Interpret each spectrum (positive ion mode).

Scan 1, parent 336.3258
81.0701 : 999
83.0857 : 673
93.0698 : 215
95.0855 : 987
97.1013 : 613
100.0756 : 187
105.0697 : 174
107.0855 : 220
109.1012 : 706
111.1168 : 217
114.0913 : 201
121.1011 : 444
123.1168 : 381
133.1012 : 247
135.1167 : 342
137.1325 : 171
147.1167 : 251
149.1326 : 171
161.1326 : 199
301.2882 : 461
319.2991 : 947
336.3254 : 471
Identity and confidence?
Ion formula C22H42NO+; adduct and structure open. Elutes at 887 s.

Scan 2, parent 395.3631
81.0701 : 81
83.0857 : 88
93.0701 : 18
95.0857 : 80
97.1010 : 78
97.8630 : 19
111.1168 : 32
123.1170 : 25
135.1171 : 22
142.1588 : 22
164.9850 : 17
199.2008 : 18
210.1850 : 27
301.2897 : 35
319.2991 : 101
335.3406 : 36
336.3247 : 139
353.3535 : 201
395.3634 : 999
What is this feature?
Ion formula C24H47N2O2+; adduct and structure open. Elutes at 892 s.

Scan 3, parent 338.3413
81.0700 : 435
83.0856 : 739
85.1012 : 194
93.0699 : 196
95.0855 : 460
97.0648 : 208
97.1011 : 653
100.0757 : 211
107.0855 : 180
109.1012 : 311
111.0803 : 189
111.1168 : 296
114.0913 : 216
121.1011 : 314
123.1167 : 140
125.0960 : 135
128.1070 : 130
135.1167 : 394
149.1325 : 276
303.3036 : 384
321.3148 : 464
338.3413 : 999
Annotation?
Ion formula C22H44NO+; adduct and structure open. Elutes at 902 s.

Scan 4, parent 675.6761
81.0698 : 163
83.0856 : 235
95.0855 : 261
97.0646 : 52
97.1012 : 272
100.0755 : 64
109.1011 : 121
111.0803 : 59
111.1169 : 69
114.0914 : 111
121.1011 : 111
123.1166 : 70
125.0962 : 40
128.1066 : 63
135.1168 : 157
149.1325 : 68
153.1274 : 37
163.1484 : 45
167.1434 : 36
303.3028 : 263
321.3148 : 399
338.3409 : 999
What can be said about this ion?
Fragment formulas: 338.3409 C22H44NO+, 321.3148 C22H41O+, 97.1012 C7H13+. Ion formula C44H87N2O2+; adduct and structure open. Elutes at 910 s.

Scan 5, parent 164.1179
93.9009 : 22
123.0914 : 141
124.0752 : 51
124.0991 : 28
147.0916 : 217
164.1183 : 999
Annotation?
Fragment formulas: 147.0916 C9H11N2+, 123.0914 C7H11N2+. Ion formula C9H14N3+; adduct and structure open. Elutes at 914 s.

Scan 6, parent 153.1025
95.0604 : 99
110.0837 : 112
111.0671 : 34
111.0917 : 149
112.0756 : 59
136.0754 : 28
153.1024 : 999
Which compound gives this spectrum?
Ion formula C8H13N2O+; adduct and structure open. Elutes at 918 s.

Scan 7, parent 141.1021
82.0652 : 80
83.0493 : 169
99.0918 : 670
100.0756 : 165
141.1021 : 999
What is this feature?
C7H13N2O+; most likely C7H12N2O as [M+H]+. No structure assigned. Elutes at 918 s.

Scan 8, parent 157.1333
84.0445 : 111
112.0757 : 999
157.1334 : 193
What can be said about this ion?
Peaks explained: 112.0757 C6H10NO+, 84.0445 C4H6NO+. C8H17N2O+; most likely C8H16N2O as [M+H]+. No structure assigned. Elutes at 918 s.
Chance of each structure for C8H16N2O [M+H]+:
N-[3-(dimethylamino)propyl]prop-2-enamide, C=CC(=O)NCCCN(C)C (0.40)
other (0.60)

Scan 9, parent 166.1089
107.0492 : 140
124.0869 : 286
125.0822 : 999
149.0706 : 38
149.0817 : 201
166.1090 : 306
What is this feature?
Ion formula C7H12N5+; adduct and structure open. Elutes at 920 s.

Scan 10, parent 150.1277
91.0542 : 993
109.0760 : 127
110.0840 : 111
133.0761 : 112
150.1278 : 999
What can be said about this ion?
Ion formula C10H16N+; adduct and structure open. Elutes at 920 s.

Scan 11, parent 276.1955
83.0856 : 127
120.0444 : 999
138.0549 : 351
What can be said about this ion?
C17H26NO2+; most likely C17H25NO2 as [M+H]+. No structure assigned. Elutes at 924 s.
Chance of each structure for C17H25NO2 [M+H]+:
Menthyl anthranilate, CC1CCC(C(C)C)C(OC(=O)c2ccccc2N)C1 (0.53)
Citronellyl anthranilate, CC(C)=CCCC(C)CCOC(=O)c1ccccc1N (0.15)
other (0.32)

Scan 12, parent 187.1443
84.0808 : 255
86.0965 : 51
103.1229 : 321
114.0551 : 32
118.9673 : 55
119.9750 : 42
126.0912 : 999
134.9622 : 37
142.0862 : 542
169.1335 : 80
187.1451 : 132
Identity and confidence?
Ion formula C9H19N2O2+; adduct and structure open. Elutes at 926 s.

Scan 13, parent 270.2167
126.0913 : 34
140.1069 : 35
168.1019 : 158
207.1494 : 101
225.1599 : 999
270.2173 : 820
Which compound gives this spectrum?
C14H28N3O2+; most likely C14H27N3O2 as [M+H]+. No structure assigned. Elutes at 929 s.
